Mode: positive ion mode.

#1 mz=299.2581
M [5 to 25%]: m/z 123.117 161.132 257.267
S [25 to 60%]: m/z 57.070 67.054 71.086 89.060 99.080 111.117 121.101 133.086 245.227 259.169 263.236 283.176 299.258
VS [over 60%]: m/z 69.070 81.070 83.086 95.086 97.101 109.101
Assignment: Composition C18H35O3+; not identified further. (p = 1.00). tR 409 s.
Fragment ions: 299.258 = C18H35O3+ (precursor); 263.236 = C18H31O+ (loss of 2 H2O); 245.227 = C18H29+ (loss of 3 H2O); 161.132 = C12H17+; 123.117 = C9H15+; 121.101 = C9H13+; 111.117 = C8H15+; 109.101 = C8H13+; 99.080 = C6H11O+; 97.101 = C7H13+; 95.086 = C7H11+; 83.086 = C6H11+; 81.070 = C6H9+; 71.086 = C5H11+; 69.070 = C5H9+; 67.054 = C5H7+; 57.070 = C4H9+

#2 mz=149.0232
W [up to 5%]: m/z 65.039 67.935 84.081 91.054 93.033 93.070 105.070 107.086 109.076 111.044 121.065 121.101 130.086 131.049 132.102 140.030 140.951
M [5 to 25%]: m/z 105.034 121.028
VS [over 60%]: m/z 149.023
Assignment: Composition C8H5O3+; not identified further. Possibly formed in the source. (p = 0.99). tR 411 s.
Fragment ions: 149.023 = C8H5O3+ (precursor); 121.028 = C7H5O2+ (loss of CO); 105.034 = C7H5O+ (loss of CO2); 65.039 = C5H5+ (loss of C3O3)

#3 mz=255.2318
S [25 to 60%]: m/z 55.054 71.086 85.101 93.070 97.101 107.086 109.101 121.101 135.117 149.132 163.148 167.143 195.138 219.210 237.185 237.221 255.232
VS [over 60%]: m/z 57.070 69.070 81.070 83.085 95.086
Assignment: Composition C16H31O2+; not identified further. Class: Fatty Acyls. (p = 1.00). tR 412 s.
Fragment ions: 255.232 = C16H31O2+ (precursor); 237.221 = C16H29O+ (loss of H2O); 219.210 = C16H27+ (loss of 2 H2O); 167.143 = C11H19O+ (loss of C5H12O); 135.117 = C10H15+; 121.101 = C9H13+; 109.101 = C8H13+; 107.086 = C8H11+; 97.101 = C7H13+; 95.086 = C7H11+; 93.070 = C7H9+; 85.101 = C6H13+; 83.085 = C6H11+; 81.070 = C6H9+; 71.086 = C5H11+; 69.070 = C5H9+; 57.070 = C4H9+; 55.054 = C4H7+

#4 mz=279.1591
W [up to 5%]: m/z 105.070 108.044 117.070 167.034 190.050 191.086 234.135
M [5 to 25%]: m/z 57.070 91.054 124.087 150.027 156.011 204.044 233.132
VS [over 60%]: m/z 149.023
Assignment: Likely formula C16H22O4 ([M+H]+, ion C16H23O4+). Class: Benzene and substituted derivatives. (p = 0.96). tR 414 s.
Chance of each structure for C16H22O4 [M+H]+: Dibutyl phthalate, CCCCOC(=O)c1ccccc1C(=O)OCCCC, p=30%; Diisobutyl phthalate, CC(C)COC(=O)c1ccccc1C(=O)OCC(C)C, p=6%; something else, p=64%
Fragment ions: 149.023 = C8H5O3+; 117.070 = C9H9+; 105.070 = C8H9+; 91.054 = C7H7+; 57.070 = C4H9+

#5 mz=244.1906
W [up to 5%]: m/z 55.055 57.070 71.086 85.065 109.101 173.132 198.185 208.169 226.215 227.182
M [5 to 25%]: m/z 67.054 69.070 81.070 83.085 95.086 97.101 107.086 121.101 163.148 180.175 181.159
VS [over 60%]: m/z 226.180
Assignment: Likely formula C13H25NO3 ([M+H]+, ion C13H26NO3+). Class: Fatty Acyls. (p = 0.97). tR 414 s.
Chance of each structure for C13H25NO3 [M+H]+: 13-amino-13-oxotridecanoic acid, NC(=O)CCCCCCCCCCCC(=O)O (in silico), p=21%; something else, p=79%
Fragment ions: 226.180 = C13H24NO2+ (loss of H2O); 198.185 = C12H24NO+ (loss of CH2O2); 181.159 = C12H21O+ (loss of CH5NO2); 180.175 = C12H22N+ (loss of CH2O2 + H2O); 163.148 = C12H19+ (loss of CH7NO3); 121.101 = C9H13+; 109.101 = C8H13+; 107.086 = C8H11+; 97.101 = C7H13+; 95.086 = C7H11+; 83.085 = C6H11+; 81.070 = C6H9+; 69.070 = C5H9+; 67.054 = C5H7+; 57.070 = C4H9+

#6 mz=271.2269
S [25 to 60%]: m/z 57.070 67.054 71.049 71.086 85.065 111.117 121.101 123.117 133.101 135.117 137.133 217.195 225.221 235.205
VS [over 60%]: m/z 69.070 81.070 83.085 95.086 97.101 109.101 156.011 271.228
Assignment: Level 3: related to the [M+H-H2O]+ ion of 8-hydroxy-8-(3-octyloxiran-2-yl)octanoic acid, CCCCCCCCC1OC1C(O)CCCCCCC(=O)O, with -C2H2 (-26.0157 Da). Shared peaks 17, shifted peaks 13. Ion formula C16H31O3+. The link is tentative. tR 415 s.
Fragment ions: 271.228 = C16H31O3+ (precursor); 235.205 = C16H27O+ (loss of 2 H2O); 225.221 = C15H29O+ (loss of CH2O2); 217.195 = C16H25+ (loss of 3 H2O); 137.133 = C10H17+; 135.117 = C10H15+; 133.101 = C10H13+; 123.117 = C9H15+; 121.101 = C9H13+; 111.117 = C8H15+; 109.101 = C8H13+; 97.101 = C7H13+; 95.086 = C7H11+; 85.065 = C5H9O+; 83.085 = C6H11+; 81.070 = C6H9+; 71.086 = C5H11+; 71.049 = C4H7O+; 69.070 = C5H9+; 67.054 = C5H7+; 57.070 = C4H9+

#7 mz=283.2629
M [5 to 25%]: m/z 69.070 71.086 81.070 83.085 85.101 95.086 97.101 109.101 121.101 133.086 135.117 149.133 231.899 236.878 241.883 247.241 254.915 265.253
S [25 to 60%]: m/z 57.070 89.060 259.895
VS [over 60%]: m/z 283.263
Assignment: Composition C18H35O2+; not identified further. Class: Fatty Acyls. (p = 1.00). tR 418 s.
Fragment ions: 283.263 = C18H35O2+ (precursor); 265.253 = C18H33O+ (loss of H2O); 247.241 = C18H31+ (loss of 2 H2O); 149.133 = C11H17+; 135.117 = C10H15+; 121.101 = C9H13+; 109.101 = C8H13+; 97.101 = C7H13+; 95.086 = C7H11+; 85.101 = C6H13+; 83.085 = C6H11+; 81.070 = C6H9+; 71.086 = C5H11+; 69.070 = C5H9+; 57.070 = C4H9+

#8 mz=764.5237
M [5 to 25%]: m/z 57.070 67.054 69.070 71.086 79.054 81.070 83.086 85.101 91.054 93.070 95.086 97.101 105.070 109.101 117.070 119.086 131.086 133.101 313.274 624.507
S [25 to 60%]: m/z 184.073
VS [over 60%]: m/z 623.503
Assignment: Composition C43H75NO8P+; not identified further. Class: Glycerophospholipids. (p = 0.96). tR 419 s.
Fragment ions: 623.503 = C41H67O4+; 313.274 = C19H37O3+; 184.073 = C5H15NO4P+; 133.101 = C10H13+; 131.086 = C10H11+; 119.086 = C9H11+; 117.070 = C9H9+; 109.101 = C8H13+; 105.070 = C8H9+; 97.101 = C7H13+; 95.086 = C7H11+; 93.070 = C7H9+; 91.054 = C7H7+; 85.101 = C6H13+; 83.086 = C6H11+; 81.070 = C6H9+; 79.054 = C6H7+; 71.086 = C5H11+; 69.070 = C5H9+; 67.054 = C5H7+; 57.070 = C4H9+

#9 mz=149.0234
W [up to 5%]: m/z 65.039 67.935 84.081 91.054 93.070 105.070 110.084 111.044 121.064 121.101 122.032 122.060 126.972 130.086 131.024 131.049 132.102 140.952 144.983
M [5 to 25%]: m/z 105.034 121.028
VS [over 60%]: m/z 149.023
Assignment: Composition C8H5O3+; not identified further. (p = 0.99). tR 422 s.
Fragment ions: 149.023 = C8H5O3+ (precursor); 121.028 = C7H5O2+ (loss of CO); 105.034 = C7H5O+ (loss of CO2); 65.039 = C5H5+ (loss of C3O3)

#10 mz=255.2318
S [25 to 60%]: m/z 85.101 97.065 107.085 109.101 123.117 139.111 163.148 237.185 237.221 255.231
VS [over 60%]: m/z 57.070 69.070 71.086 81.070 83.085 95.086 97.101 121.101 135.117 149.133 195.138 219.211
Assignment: Composition C16H31O2+; not identified further. Class: Fatty Acyls. (p = 1.00). tR 423 s.
Fragment ions: 255.231 = C16H31O2+ (precursor); 237.221 = C16H29O+ (loss of H2O); 219.211 = C16H27+ (loss of 2 H2O); 139.111 = C9H15O+; 135.117 = C10H15+; 123.117 = C9H15+; 121.101 = C9H13+; 109.101 = C8H13+; 107.085 = C8H11+; 97.101 = C7H13+; 97.065 = C6H9O+; 95.086 = C7H11+; 85.101 = C6H13+; 83.085 = C6H11+; 81.070 = C6H9+; 71.086 = C5H11+; 69.070 = C5H9+; 57.070 = C4H9+

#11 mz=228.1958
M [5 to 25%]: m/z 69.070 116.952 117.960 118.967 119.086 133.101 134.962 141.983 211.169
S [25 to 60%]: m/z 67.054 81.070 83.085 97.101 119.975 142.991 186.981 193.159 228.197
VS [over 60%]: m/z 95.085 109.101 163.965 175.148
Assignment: Composition C13H26NO2+; not identified further. (p = 0.99). tR 428 s.
Fragment ions: 228.197 = C13H26NO2+ (precursor); 211.169 = C13H23O2+ (loss of NH3); 193.159 = C13H21O+ (loss of H2O + NH3); 175.148 = C13H19+ (loss of 2 H2O + NH3); 133.101 = C10H13+ (loss of C3H13NO2); 119.086 = C9H11+; 109.101 = C8H13+; 97.101 = C7H13+; 95.085 = C7H11+; 83.085 = C6H11+; 81.070 = C6H9+; 69.070 = C5H9+; 67.054 = C5H7+

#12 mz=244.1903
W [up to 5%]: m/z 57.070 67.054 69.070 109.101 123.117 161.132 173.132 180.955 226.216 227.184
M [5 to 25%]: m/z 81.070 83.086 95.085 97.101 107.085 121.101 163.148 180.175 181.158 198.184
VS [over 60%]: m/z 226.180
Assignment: Likely formula C13H25NO3 ([M+H]+, ion C13H26NO3+). Class: Fatty Acyls. (p = 0.97). tR 428 s.
Chance of each structure for C13H25NO3 [M+H]+: 13-amino-13-oxotridecanoic acid, NC(=O)CCCCCCCCCCCC(=O)O (in silico), p=21%; something else, p=79%
Fragment ions: 226.180 = C13H24NO2+ (loss of H2O); 198.184 = C12H24NO+ (loss of CH2O2); 181.158 = C12H21O+ (loss of CH5NO2); 180.175 = C12H22N+ (loss of CH2O2 + H2O); 163.148 = C12H19+ (loss of CH7NO3); 121.101 = C9H13+; 109.101 = C8H13+; 107.085 = C8H11+; 97.101 = C7H13+; 95.085 = C7H11+; 83.086 = C6H11+; 81.070 = C6H9+; 57.070 = C4H9+

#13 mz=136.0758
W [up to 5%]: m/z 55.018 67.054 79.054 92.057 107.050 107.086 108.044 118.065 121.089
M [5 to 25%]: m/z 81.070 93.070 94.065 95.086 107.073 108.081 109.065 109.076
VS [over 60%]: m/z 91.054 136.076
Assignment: Composition C8H10NO+; not identified further. (p = 1.00). tR 429 s.
Fragment ions: 136.076 = C8H10NO+ (precursor); 109.065 = C7H9O+ (loss of HCN); 108.081 = C7H10N+ (loss of CO); 107.073 = C7H9N+•; 94.065 = C6H8N+ (loss of C2H2O); 93.070 = C7H9+ (loss of HNCO); 91.054 = C7H7+ (loss of CH3NO); 81.070 = C6H9+ (loss of C2HNO)

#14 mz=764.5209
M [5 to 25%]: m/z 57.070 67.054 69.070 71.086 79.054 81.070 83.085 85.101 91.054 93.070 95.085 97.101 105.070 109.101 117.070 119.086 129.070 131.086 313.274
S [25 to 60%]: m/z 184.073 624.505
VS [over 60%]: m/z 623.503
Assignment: Composition C43H75NO8P+; not identified further. Class: Glycerophospholipids. (p = 0.97). tR 430 s.
Fragment ions: 623.503 = C41H67O4+; 313.274 = C19H37O3+; 184.073 = C5H15NO4P+; 131.086 = C10H11+; 129.070 = C10H9+; 119.086 = C9H11+; 117.070 = C9H9+; 109.101 = C8H13+; 105.070 = C8H9+; 97.101 = C7H13+; 95.085 = C7H11+; 93.070 = C7H9+; 91.054 = C7H7+; 85.101 = C6H13+; 83.085 = C6H11+; 81.070 = C6H9+; 79.054 = C6H7+; 71.086 = C5H11+; 69.070 = C5H9+; 67.054 = C5H7+; 57.070 = C4H9+

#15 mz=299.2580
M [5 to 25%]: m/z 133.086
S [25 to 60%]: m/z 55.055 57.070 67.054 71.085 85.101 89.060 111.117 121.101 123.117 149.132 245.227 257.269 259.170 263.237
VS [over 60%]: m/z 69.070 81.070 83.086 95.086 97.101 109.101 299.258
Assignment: Composition C18H35O3+; not identified further. (p = 1.00). tR 433 s.
Fragment ions: 299.258 = C18H35O3+ (precursor); 263.237 = C18H31O+ (loss of 2 H2O); 245.227 = C18H29+ (loss of 3 H2O); 149.132 = C11H17+; 123.117 = C9H15+; 121.101 = C9H13+; 111.117 = C8H15+; 109.101 = C8H13+; 97.101 = C7H13+; 95.086 = C7H11+; 85.101 = C6H13+; 83.086 = C6H11+; 81.070 = C6H9+; 71.085 = C5H11+; 69.070 = C5H9+; 67.054 = C5H7+; 57.070 = C4H9+; 55.055 = C4H7+

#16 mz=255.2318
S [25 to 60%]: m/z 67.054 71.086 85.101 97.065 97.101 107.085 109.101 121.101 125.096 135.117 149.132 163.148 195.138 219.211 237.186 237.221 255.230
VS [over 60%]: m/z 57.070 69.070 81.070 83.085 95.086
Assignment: Composition C16H31O2+; not identified further. Class: Fatty Acyls. (p = 1.00). tR 434 s.
Fragment ions: 255.230 = C16H31O2+ (precursor); 237.221 = C16H29O+ (loss of H2O); 219.211 = C16H27+ (loss of 2 H2O); 135.117 = C10H15+; 125.096 = C8H13O+; 121.101 = C9H13+; 109.101 = C8H13+; 107.085 = C8H11+; 97.101 = C7H13+; 97.065 = C6H9O+; 95.086 = C7H11+; 85.101 = C6H13+; 83.085 = C6H11+; 81.070 = C6H9+; 71.086 = C5H11+; 69.070 = C5H9+; 67.054 = C5H7+; 57.070 = C4H9+

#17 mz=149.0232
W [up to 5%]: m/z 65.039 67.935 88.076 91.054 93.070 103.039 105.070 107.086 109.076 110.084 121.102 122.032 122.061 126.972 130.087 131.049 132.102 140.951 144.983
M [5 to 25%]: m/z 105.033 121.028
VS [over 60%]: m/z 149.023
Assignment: Composition C8H5O3+; not identified further. (p = 0.99). tR 435 s.
Fragment ions: 149.023 = C8H5O3+ (precursor); 121.028 = C7H5O2+ (loss of CO); 105.033 = C7H5O+ (loss of CO2); 65.039 = C5H5+ (loss of C3O3)

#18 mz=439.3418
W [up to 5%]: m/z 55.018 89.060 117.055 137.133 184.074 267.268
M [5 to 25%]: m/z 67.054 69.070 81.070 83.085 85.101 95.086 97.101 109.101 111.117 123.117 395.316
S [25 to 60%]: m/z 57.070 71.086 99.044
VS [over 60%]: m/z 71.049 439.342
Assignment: Composition C26H47O5+; not identified further. (p = 0.97). tR 438 s.
Fragment ions: 439.342 = C26H47O5+ (precursor); 395.316 = C24H43O4+ (loss of C2H4O); 267.268 = C18H35O+; 123.117 = C9H15+; 117.055 = C5H9O3+; 111.117 = C8H15+; 109.101 = C8H13+; 99.044 = C5H7O2+; 97.101 = C7H13+; 95.086 = C7H11+; 85.101 = C6H13+; 83.085 = C6H11+; 81.070 = C6H9+; 71.086 = C5H11+; 71.049 = C4H7O+; 69.070 = C5H9+; 67.054 = C5H7+; 57.070 = C4H9+; 55.018 = C3H3O+

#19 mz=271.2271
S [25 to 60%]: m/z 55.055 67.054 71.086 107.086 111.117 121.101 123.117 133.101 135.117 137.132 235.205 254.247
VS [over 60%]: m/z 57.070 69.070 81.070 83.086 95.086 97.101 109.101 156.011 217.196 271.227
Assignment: Composition C16H31O3+; not identified further. (p = 0.98). tR 439 s.
Fragment ions: 271.227 = C16H31O3+ (precursor); 235.205 = C16H27O+ (loss of 2 H2O); 217.196 = C16H25+ (loss of 3 H2O); 137.132 = C10H17+; 135.117 = C10H15+; 133.101 = C10H13+; 123.117 = C9H15+; 121.101 = C9H13+; 111.117 = C8H15+; 109.101 = C8H13+; 107.086 = C8H11+; 97.101 = C7H13+; 95.086 = C7H11+; 83.086 = C6H11+; 81.070 = C6H9+; 71.086 = C5H11+; 69.070 = C5H9+; 67.054 = C5H7+; 57.070 = C4H9+; 55.055 = C4H7+

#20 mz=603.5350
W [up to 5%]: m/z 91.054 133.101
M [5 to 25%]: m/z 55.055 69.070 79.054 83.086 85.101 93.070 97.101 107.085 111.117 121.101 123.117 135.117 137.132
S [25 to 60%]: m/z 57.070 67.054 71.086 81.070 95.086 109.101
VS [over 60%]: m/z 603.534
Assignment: Likely formula C39H72O5 ([M+H-H2O]+, ion C39H71O4+). Class: Glycerolipids. (p = 0.91). tR 440 s.
Fragment ions: 603.534 = C39H71O4+ (precursor); 137.132 = C10H17+; 135.117 = C10H15+; 133.101 = C10H13+; 123.117 = C9H15+; 121.101 = C9H13+; 111.117 = C8H15+; 109.101 = C8H13+; 107.085 = C8H11+; 97.101 = C7H13+; 95.086 = C7H11+; 93.070 = C7H9+; 91.054 = C7H7+; 85.101 = C6H13+; 83.086 = C6H11+; 81.070 = C6H9+; 79.054 = C6H7+; 71.086 = C5H11+; 69.070 = C5H9+; 67.054 = C5H7+; 57.070 = C4H9+; 55.055 = C4H7+

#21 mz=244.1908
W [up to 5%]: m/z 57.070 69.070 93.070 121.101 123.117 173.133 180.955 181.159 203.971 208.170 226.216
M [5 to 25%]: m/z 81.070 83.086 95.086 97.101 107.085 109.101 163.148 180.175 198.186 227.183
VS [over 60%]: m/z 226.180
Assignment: Likely formula C13H25NO3 ([M+H]+, ion C13H26NO3+). Class: Fatty Acyls. (p = 0.97). tR 440 s.
Chance of each structure for C13H25NO3 [M+H]+: 13-amino-13-oxotridecanoic acid, NC(=O)CCCCCCCCCCCC(=O)O (in silico), p=21%; something else, p=79%
Fragment ions: 226.180 = C13H24NO2+ (loss of H2O); 198.186 = C12H24NO+ (loss of CH2O2); 181.159 = C12H21O+ (loss of CH5NO2); 180.175 = C12H22N+ (loss of CH2O2 + H2O); 173.133 = C13H17+ (loss of H9NO3); 163.148 = C12H19+ (loss of CH7NO3); 121.101 = C9H13+; 109.101 = C8H13+; 107.085 = C8H11+; 97.101 = C7H13+; 95.086 = C7H11+; 83.086 = C6H11+; 81.070 = C6H9+; 69.070 = C5H9+; 57.070 = C4H9+

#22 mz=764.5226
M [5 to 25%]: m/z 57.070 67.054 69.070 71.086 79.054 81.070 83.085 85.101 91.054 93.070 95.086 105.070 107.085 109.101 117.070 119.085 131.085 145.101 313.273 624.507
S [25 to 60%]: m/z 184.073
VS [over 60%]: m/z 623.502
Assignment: Composition C43H75NO8P+; not identified further. Class: Glycerophospholipids. (p = 1.00). tR 442 s.
Fragment ions: 623.502 = C41H67O4+; 313.273 = C19H37O3+; 184.073 = C5H15NO4P+; 145.101 = C11H13+; 131.085 = C10H11+; 119.085 = C9H11+; 117.070 = C9H9+; 109.101 = C8H13+; 107.085 = C8H11+; 105.070 = C8H9+; 95.086 = C7H11+; 93.070 = C7H9+; 91.054 = C7H7+; 85.101 = C6H13+; 83.085 = C6H11+; 81.070 = C6H9+; 79.054 = C6H7+; 71.086 = C5H11+; 69.070 = C5H9+; 67.054 = C5H7+; 57.070 = C4H9+

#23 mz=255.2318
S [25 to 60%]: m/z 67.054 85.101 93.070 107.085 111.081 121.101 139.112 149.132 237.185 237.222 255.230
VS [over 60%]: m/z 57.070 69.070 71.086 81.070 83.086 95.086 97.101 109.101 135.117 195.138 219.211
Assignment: Composition C16H31O2+; not identified further. Class: Fatty Acyls. (p = 1.00). tR 445 s.
Fragment ions: 255.230 = C16H31O2+ (precursor); 237.222 = C16H29O+ (loss of H2O); 219.211 = C16H27+ (loss of 2 H2O); 139.112 = C9H15O+; 135.117 = C10H15+; 121.101 = C9H13+; 111.081 = C7H11O+; 109.101 = C8H13+; 107.085 = C8H11+; 97.101 = C7H13+; 95.086 = C7H11+; 93.070 = C7H9+; 85.101 = C6H13+; 83.086 = C6H11+; 81.070 = C6H9+; 71.086 = C5H11+; 69.070 = C5H9+; 67.054 = C5H7+; 57.070 = C4H9+

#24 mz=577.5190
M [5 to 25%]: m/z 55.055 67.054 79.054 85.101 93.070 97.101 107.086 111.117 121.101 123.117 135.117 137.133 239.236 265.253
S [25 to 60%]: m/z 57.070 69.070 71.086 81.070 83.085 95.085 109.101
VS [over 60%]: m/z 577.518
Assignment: Composition C37H69O4+; not identified further. Class: Glycerolipids. (p = 1.00). tR 446 s.
Fragment ions: 577.518 = C37H69O4+ (precursor); 265.253 = C18H33O+; 239.236 = C16H31O+; 137.133 = C10H17+; 135.117 = C10H15+; 123.117 = C9H15+; 121.101 = C9H13+; 111.117 = C8H15+; 109.101 = C8H13+; 107.086 = C8H11+; 97.101 = C7H13+; 95.085 = C7H11+; 93.070 = C7H9+; 85.101 = C6H13+; 83.085 = C6H11+; 81.070 = C6H9+; 79.054 = C6H7+; 71.086 = C5H11+; 69.070 = C5H9+; 67.054 = C5H7+; 57.070 = C4H9+; 55.055 = C4H7+

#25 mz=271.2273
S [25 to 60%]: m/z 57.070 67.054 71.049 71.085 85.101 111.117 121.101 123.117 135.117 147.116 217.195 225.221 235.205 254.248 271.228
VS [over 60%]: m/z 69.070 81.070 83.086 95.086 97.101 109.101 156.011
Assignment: Level 3: related to the [M+H-H2O]+ ion of 9,10-Dihydroxystearic acid, CCCCCCCCC(O)C(O)CCCCCCCC(=O)O, with -C2H4 (-28.0313 Da). 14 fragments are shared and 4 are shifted. Ion formula C16H31O3+. The link is tentative. tR 450 s.
Fragment ions: 271.228 = C16H31O3+ (precursor); 235.205 = C16H27O+ (loss of 2 H2O); 225.221 = C15H29O+ (loss of CH2O2); 217.195 = C16H25+ (loss of 3 H2O); 147.116 = C11H15+; 123.117 = C9H15+; 111.117 = C8H15+; 109.101 = C8H13+; 97.101 = C7H13+; 95.086 = C7H11+; 85.101 = C6H13+; 83.086 = C6H11+; 81.070 = C6H9+; 71.085 = C5H11+; 69.070 = C5H9+; 67.054 = C5H7+; 57.070 = C4H9+

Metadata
Instrument: Q Exactive
This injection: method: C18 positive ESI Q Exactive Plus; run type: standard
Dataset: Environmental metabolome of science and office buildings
